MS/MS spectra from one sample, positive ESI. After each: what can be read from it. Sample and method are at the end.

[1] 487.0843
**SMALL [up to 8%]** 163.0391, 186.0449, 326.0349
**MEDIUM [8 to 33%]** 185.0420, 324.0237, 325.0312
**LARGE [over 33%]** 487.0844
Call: Composition C21H20NaO12+; not identified further. Estimated probability 1.00. Retention time: 2.6 min.
Assigned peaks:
  487.0844 precursor
  325.0312 C15H10NaO7+
  324.0237 C15H9NaO7+•
  185.0420 C6H10NaO5+
  163.0391 C9H7O3+

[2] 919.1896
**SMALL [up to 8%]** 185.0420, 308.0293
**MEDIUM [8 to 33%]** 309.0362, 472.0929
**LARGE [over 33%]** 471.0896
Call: Composition C42H40NaO22+; not identified further. Class: Flavonoids. Estimated probability 0.98. Retention time: 2.8 min.
Assigned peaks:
  471.0896 C21H20NaO11+
  185.0420 C6H10NaO5+

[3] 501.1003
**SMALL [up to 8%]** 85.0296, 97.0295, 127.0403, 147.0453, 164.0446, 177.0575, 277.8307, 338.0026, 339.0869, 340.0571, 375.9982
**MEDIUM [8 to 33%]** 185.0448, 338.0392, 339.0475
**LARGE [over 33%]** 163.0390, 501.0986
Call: Ion C22H22NaO12+, likely [M+Na]+ of C22H22O12; structure open. Estimated probability 0.94. Retention time: 2.8 min.
Assigned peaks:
  501.0986 precursor
  339.0869 C19H15O6+
  339.0475 C16H12NaO7+
  338.0392 C16H11NaO7+•
  185.0448 C8H9O5+
  163.0390 C9H7O3+
  147.0453 C9H7O2+
Candidates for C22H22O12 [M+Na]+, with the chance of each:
  0.10 Isorhamnetin-3-O-glucoside, COc1cc(-c2oc3cc(O)cc(O)c3c(=O)c2OC2OC(CO)C(O)C(O)C2O)ccc1O
  0.09 Rhamnetin 3-galactoside, COc1cc(O)c2c(=O)c(OC3OC(CO)C(O)C(O)C3O)c(-c3ccc(O)c(O)c3)oc2c1
  0.81 other

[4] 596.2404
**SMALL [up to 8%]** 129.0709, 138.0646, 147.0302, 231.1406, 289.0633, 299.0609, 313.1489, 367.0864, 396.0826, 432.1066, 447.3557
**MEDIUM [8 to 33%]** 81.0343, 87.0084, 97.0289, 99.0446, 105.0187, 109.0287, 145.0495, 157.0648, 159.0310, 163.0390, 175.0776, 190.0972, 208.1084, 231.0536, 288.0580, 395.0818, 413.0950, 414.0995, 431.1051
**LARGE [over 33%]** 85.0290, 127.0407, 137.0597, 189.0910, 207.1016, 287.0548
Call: Ion C32H31FN7O4+; neutral C32H30FN7O4, RDBE 21; structure open. Retention time: 2.9 min.
Assigned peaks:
  431.1051 C27H15N2O4+
  414.0995 C22H13FN5O3+
  413.0950 C24H14FN2O4+
  231.0536 C7H8FN4O4+
  208.1084 C10H14N3O2+
  207.1016 C12H15O3+
  189.0910 C12H13O2+
  175.0776 C8H12FO3+
  163.0390 C9H7O3+
  157.0648 C11H9O+
  145.0495 C6H9O4+
  137.0597 C8H9O2+
  127.0407 C3H8FO4+
  109.0287 C6H5O2+
  105.0187 C3H5O4+
  99.0446 C5H7O2+
  87.0084 C3H3O3+
  85.0290 C4H5O2+

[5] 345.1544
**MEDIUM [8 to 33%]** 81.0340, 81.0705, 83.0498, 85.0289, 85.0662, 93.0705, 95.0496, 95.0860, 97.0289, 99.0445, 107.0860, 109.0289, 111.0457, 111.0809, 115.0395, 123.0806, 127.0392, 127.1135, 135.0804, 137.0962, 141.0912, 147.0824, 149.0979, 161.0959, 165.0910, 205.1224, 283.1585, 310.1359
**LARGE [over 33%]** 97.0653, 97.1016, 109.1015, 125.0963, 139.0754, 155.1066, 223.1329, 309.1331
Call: Composition C16H25O8+; not identified further. Estimated probability 0.92. Retention time: 3.0 min.
Assigned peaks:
  309.1331 C16H21O6+
  223.1329 C13H19O3+
  205.1224 C13H17O2+
  165.0910 C10H13O2+
  161.0959 C11H13O+
  155.1066 C9H15O2+
  141.0912 C8H13O2+
  139.0754 C8H11O2+
  137.0962 C9H13O+
  135.0804 C9H11O+
  127.0392 C6H7O3+
  125.0963 C8H13O+
  123.0806 C8H11O+
  115.0395 C5H7O3+
  111.0809 C7H11O+
  109.1015 C8H13+
  109.0289 C6H5O2+
  107.0860 C8H11+
  99.0445 C5H7O2+
  97.1016 C7H13+
  97.0653 C6H9O+
  97.0289 C5H5O2+
  95.0860 C7H11+
  95.0496 C6H7O+
  93.0705 C7H9+
  85.0289 C4H5O2+
  83.0498 C5H7O+
  81.0705 C6H9+
  81.0340 C5H5O+

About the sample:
Source: Zea mays
Acquired on: Q-Exactive
Health: healthy
Method: Q-Exactive LC-MS/MS
Dataset: 3D-Maize I
